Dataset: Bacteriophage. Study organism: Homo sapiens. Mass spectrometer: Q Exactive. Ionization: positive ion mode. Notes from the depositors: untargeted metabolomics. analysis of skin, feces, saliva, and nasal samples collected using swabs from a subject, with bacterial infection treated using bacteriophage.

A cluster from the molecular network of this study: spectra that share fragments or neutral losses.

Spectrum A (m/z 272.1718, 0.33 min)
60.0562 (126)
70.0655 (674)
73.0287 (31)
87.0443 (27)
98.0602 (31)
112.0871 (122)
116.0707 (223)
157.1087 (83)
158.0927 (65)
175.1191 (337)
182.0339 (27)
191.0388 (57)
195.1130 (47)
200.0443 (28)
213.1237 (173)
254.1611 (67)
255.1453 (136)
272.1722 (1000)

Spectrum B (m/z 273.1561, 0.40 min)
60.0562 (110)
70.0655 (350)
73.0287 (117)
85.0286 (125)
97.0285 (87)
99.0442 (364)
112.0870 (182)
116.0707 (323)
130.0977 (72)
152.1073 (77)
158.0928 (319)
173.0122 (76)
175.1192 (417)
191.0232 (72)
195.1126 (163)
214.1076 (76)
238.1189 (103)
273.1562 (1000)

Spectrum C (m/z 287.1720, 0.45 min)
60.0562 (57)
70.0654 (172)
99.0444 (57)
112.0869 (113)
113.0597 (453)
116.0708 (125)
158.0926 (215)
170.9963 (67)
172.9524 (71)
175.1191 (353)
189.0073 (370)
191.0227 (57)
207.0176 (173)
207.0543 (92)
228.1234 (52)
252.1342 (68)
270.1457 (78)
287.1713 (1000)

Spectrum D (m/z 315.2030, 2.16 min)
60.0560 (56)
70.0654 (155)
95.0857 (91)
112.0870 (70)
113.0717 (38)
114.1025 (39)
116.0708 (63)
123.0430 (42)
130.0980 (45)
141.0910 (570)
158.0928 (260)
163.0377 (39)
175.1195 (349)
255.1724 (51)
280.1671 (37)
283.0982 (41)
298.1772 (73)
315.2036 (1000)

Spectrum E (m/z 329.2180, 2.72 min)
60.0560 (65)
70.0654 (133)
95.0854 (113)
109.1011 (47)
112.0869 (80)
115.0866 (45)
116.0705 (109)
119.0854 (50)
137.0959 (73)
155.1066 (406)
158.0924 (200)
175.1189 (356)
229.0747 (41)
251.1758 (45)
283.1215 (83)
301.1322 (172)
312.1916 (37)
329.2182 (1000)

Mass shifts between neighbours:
B vs A: delta m/z 0.9843, +O -HN
E vs B: delta m/z 56.0619, +C4H8
C vs B: delta m/z 14.0159, +CH2
E vs D: delta m/z 14.0149, +CH2

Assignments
A: C11H21N5O3, [M+H]+: Prolylarginine or an isomer (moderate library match). N=C(N)NCCCC(NC(=O)C1CCCN1)C(=O)O. Class: Organic acids and derivatives > Carboxylic acids and derivatives.
B: Ion C11H21N4O4+, likely [M+H]+ of C11H20N4O4; structure open. Likely class: Carboxylic acids and derivatives.
E: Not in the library, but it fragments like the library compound (CCCC=CC(=O)NC(CCCNC(=N)N)C(=O)O) offset by +58.0419 = +C3H6O. Formula C15H28N4O4, [M+H]+. The formula is firmer than the structure.
C: Ion C12H23N4O4+, likely [M+H]+ of C12H22N4O4; structure open. Likely class: Carboxylic acids and derivatives.
D: Fragments: 298.1772 C14H24N3O4+, 175.1195 C6H15N4O2+, 158.0928 C6H12N3O2+, 141.0910 C8H13O2+, 112.0870 C5H10N3+, 70.0654 C4H8N+. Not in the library, but it fragments like a known compound (CCCC=CC(=O)NC(CCCNC(=N)N)C(=O)O) offset by +44.0262 = +C2H4O. That gives C14H26N4O4 ([M+H]+). The scaffold is a hypothesis.
